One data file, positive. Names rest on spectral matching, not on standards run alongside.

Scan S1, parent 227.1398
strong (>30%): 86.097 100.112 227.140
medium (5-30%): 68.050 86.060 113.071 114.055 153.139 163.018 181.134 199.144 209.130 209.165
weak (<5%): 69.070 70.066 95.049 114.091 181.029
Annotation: Likely formula C11H18N2O3 ([M+H]+, ion C11H19N2O3+). Class: Carboxylic acids and derivatives. Confidence 0.96. Eluted at 3.6 min.
Peak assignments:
68.050: C4H6N+
69.070: C5H9+
70.066: C4H8N+
86.060: C4H8NO+
86.097: C5H12N+
95.049: C6H7O+
100.112: C6H14N+
113.071: C5H9N2O+
114.055: C5H8NO2+
114.091: C6H12NO+
153.139: C9H17N2+
181.134: C10H17N2O+
199.144: C10H19N2O2+
227.140: C11H19N2O3+ (precursor)
Chance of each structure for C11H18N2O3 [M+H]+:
CC(C)CC1NC(=O)C2C(O)CCN2C1=O, p=0.04
cyclo(2-Hydroxy-Pro-Leu), CC(C)CC1NC(=O)C2(O)CCCN2C1=O, p=0.03
CCC(C)C1NC(=O)C2C(O)CCN2C1=O, p=0.03
not listed, p=0.90

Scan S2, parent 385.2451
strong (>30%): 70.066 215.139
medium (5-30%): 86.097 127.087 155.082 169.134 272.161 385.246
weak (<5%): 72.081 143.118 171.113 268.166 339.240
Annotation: Likely formula C18H32N4O5 ([M+H]+, ion C18H33N4O5+). Class: Polypeptides. Confidence 0.97. Eluted at 3.8 min.
Peak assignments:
70.066: C4H8N+
86.097: C5H12N+
127.087: C6H11N2O+
155.082: C7H11N2O2+
169.134: C9H17N2O+
215.139: C10H19N2O3+
268.166: C13H22N3O3+
272.161: C12H22N3O4+
385.246: C18H33N4O5+ (precursor)
Chance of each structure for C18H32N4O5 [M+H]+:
CCC(C)C(N)C(=O)NCC(=O)N1CCCC1C(=O)NC(C(=O)O)C(C)C (in silico), p=0.11
CC(C)CC(N)C(=O)NCC(=O)N1CCCC1C(=O)NC(C(=O)O)C(C)C (in silico), p=0.11
not listed, p=0.78

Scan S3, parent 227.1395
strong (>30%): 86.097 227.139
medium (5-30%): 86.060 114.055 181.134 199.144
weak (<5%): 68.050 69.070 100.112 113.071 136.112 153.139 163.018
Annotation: Likely formula C11H18N2O3 ([M+H]+, ion C11H19N2O3+). Class: Carboxylic acids and derivatives. Confidence 0.95. Eluted at 3.7 min.
Peak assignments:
69.070: C5H9+
86.060: C4H8NO+
86.097: C5H12N+
114.055: C5H8NO2+
153.139: C9H17N2+
181.134: C10H17N2O+
199.144: C10H19N2O2+
227.139: C11H19N2O3+ (precursor)
Chance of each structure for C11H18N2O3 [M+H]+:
CC(C)CC1NC(=O)C2C(O)CCN2C1=O, p=0.27
cyclo(L-Leu-L-4-Hyp), CC(C)CC1NC(=O)C2CC(O)CN2C1=O, p=0.12
cyclo(2-Hydroxy-Pro-Leu), CC(C)CC1NC(=O)C2(O)CCCN2C1=O, p=0.09
CCC(C)C1NC(=O)C2C(O)CCN2C1=O, p=0.06
CC(C)CC1N=C(O)C2CCC(O)N2C1=O, p=0.06
not listed, p=0.40

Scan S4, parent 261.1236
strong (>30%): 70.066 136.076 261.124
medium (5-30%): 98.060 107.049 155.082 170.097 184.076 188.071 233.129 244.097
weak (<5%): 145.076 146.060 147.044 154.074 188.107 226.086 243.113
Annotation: Level 3: C14H16N2O3 | [M+H]+ | cyclo(tyrosyl-prolyl) or isomer | O=C1C(Cc2ccc(O)cc2)N=C(O)C2CCCN12. (Organic acids and derivatives > Carboxylic acids and derivatives). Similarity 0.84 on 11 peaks. Eluted at 3.8 min.
Peak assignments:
70.066: C4H8N+
98.060: C5H8NO+
107.049: C7H7O+
136.076: C8H10NO+
147.044: C9H7O2+
155.082: C7H11N2O2+
188.107: C12H14NO+
233.129: C13H17N2O2+
261.124: C14H17N2O3+ (precursor)

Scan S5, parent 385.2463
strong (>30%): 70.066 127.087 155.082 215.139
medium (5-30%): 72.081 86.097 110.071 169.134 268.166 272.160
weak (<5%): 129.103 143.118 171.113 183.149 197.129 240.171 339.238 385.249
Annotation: Likely formula C18H32N4O5 ([M+H]+, ion C18H33N4O5+). Class: Polypeptides. Confidence 0.98. Eluted at 3.6 min.
Peak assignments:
70.066: C4H8N+
72.081: C4H10N+
86.097: C5H12N+
110.071: C5H8N3+
127.087: C6H11N2O+
143.118: C7H15N2O+
155.082: C7H11N2O2+
169.134: C9H17N2O+
215.139: C10H19N2O3+
268.166: C13H22N3O3+
272.160: C12H22N3O4+
385.249: C18H33N4O5+ (precursor)
Chance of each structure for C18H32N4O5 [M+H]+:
CC(C)CC(N)C(=O)NCC(=O)N1CCCC1C(=O)NC(C(=O)O)C(C)C (in silico), p=0.11
CCC(C)C(N)C(=O)NCC(=O)N1CCCC1C(=O)NC(C(=O)O)C(C)C (in silico), p=0.09
not listed, p=0.80

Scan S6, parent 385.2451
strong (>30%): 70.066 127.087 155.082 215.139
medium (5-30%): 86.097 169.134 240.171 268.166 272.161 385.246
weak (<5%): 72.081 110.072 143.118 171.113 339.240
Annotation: Likely formula C18H32N4O5 ([M+H]+, ion C18H33N4O5+). Class: Polypeptides. Confidence 0.99. Eluted at 3.7 min.
Peak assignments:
70.066: C4H8N+
86.097: C5H12N+
127.087: C6H11N2O+
155.082: C7H11N2O2+
169.134: C9H17N2O+
215.139: C10H19N2O3+
240.171: C12H22N3O2+
268.166: C13H22N3O3+
272.161: C12H22N3O4+
385.246: C18H33N4O5+ (precursor)
Chance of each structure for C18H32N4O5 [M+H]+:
CC(C)CC(N)C(=O)NCC(=O)N1CCCC1C(=O)NC(C(=O)O)C(C)C (in silico), p=0.11
CCC(C)C(N)C(=O)NCC(=O)N1CCCC1C(=O)NC(C(=O)O)C(C)C (in silico), p=0.09
not listed, p=0.80

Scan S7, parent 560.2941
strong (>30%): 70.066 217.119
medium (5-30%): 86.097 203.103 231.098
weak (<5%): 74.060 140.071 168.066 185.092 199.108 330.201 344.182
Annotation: Likely formula C24H41N5O10 ([M+H]+, ion C24H42N5O10+). Class: Polypeptides. Confidence 0.99. Eluted at 3.6 min.
Peak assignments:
70.066: C4H8N+
86.097: C5H12N+
199.108: C9H15N2O3+
203.103: C8H15N2O4+
217.119: C9H17N2O4+
231.098: C9H15N2O5+
Chance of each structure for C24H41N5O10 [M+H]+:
CCC(C)C(NC(=O)C(CCC(=O)O)NC(=O)C(N)C(C)O)C(=O)N1CCCC1C(=O)NC(C(=O)O)C(C)O (in silico), p=0.20
not listed, p=0.80

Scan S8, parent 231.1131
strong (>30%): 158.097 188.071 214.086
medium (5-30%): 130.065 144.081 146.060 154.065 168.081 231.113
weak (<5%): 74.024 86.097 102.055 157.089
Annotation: Neutral formula C13H14N2O2 ([M+H]+); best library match Tetrahydroharman-3-carboxylic acid, SMILES CC1NC(C(=O)O)Cc2c1[nH]c1ccccc21. (Alkaloids and derivatives / Harmala alkaloids). Eluted at 3.8 min.
Peak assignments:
74.024: C2H4NO2+
102.055: C4H8NO2+
130.065: C9H8N+ indolylmethyl (quinolinium)
144.081: C10H10N+
146.060: C9H8NO+
154.065: C11H8N+
158.097: C11H12N+
168.081: C12H10N+
188.071: C11H10NO2+
214.086: C13H12NO2+
231.113: C13H15N2O2+ (precursor)

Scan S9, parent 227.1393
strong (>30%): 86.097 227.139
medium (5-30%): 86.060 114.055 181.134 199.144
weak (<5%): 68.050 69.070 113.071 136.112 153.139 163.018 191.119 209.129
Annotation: Likely formula C11H18N2O3 ([M+H]+, ion C11H19N2O3+). Class: Carboxylic acids and derivatives. Confidence 0.95. Eluted at 3.8 min.
Peak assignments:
68.050: C4H6N+
86.060: C4H8NO+
86.097: C5H12N+
113.071: C5H9N2O+
114.055: C5H8NO2+
153.139: C9H17N2+
181.134: C10H17N2O+
199.144: C10H19N2O2+
227.139: C11H19N2O3+ (precursor)
Chance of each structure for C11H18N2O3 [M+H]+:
CC(C)CC1NC(=O)C2C(O)CCN2C1=O, p=0.27
cyclo(L-Leu-L-4-Hyp), CC(C)CC1NC(=O)C2CC(O)CN2C1=O, p=0.12
cyclo(2-Hydroxy-Pro-Leu), CC(C)CC1NC(=O)C2(O)CCCN2C1=O, p=0.09
CCC(C)C1NC(=O)C2C(O)CCN2C1=O, p=0.06
CC(C)CC1N=C(O)C2CCC(O)N2C1=O, p=0.06
not listed, p=0.40

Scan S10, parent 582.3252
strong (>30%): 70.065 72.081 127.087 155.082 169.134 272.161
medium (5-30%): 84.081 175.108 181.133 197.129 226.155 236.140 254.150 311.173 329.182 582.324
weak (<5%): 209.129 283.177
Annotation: Likely formula C26H43N7O8 ([M+H]+, ion C26H44N7O8+). Confidence 0.94. Eluted at 3.7 min.
Peak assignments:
70.065: C4H8N+
72.081: C4H10N+
84.081: C5H10N+
127.087: C6H11N2O+
155.082: C7H11N2O2+
169.134: C9H17N2O+
175.108: C7H15N2O3+
181.133: C10H17N2O+
197.129: C10H17N2O2+
209.129: C11H17N2O2+
226.155: C11H20N3O2+
236.140: C12H18N3O2+
254.150: C12H20N3O3+
272.161: C12H22N3O4+
283.177: C13H23N4O3+
329.182: C14H25N4O5+
582.324: C26H44N7O8+ (precursor)
Chance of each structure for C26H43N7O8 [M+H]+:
CC(C)C(NC(=O)C1CCCN1C(=O)CN)C(=O)NCC(=O)N1CCCC1C(=O)NC(C(=O)NCC(=O)O)C(C)C (in silico), p=0.18
not listed, p=0.82

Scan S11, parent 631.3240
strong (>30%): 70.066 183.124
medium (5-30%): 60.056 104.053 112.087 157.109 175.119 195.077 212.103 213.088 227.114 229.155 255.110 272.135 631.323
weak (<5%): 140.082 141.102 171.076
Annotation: Likely formula C26H46N8O8S ([M+H]+, ion C26H47N8O8S+). Class: Polypeptides. Confidence 0.93. Eluted at 3.8 min.
Peak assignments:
70.066: C4H8N+
104.053: C4H10NS+
112.087: C5H10N3+
140.082: C6H10N3O+
141.102: C7H13N2O+
157.109: C6H13N4O+
171.076: C7H11N2O3+
175.119: C6H15N4O2+
183.124: C8H15N4O+
212.103: C9H14N3O3+
227.114: C9H15N4O3+
229.155: C11H21N2O3+
631.323: C26H47N8O8S+ (precursor)
Chance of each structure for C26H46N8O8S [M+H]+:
CSCCC(NC(=O)C(CC(=O)O)NC(=O)C(N)CCCNC(=N)N)C(=O)N1CCCC1C(=O)NC(CC(C)C)C(=O)O (in silico), p=0.11
not listed, p=0.89

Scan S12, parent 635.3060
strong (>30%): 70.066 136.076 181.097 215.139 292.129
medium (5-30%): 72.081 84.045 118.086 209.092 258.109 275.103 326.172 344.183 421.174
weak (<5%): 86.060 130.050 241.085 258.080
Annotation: Likely formula C29H42N6O10 ([M+H]+, ion C29H43N6O10+). Class: Carboxylic acids and derivatives. Confidence 0.99. Eluted at 3.7 min.
Peak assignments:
70.066: C4H8N+
72.081: C4H10N+
84.045: C4H6NO+
118.086: C5H12NO2+
136.076: C8H10NO+
181.097: C9H13N2O2+
209.092: C10H13N2O3+
215.139: C10H19N2O3+
258.109: C10H16N3O5+
275.103: C14H15N2O4+
292.129: C14H18N3O4+
326.172: C15H24N3O5+
421.174: C21H27NO8+•
Chance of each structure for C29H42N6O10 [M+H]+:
CC(C)C(NC(=O)C1CCCN1C(=O)C(CCC(=O)O)NC(=O)C(CCC(N)=O)NC(=O)C(N)Cc1ccc(O)cc1)C(=O)O (in silico), p=0.23
not listed, p=0.77

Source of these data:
Source: Bacteroides thetaiotaomicron
Acquired on: Q Exactive
Medium: PSB
Strain: VPI-5482
Treatment: Pickles extract
Time: 0 h
Method: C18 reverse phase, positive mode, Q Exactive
Extract: C18 SPE, methanol-water (1:1)
Study: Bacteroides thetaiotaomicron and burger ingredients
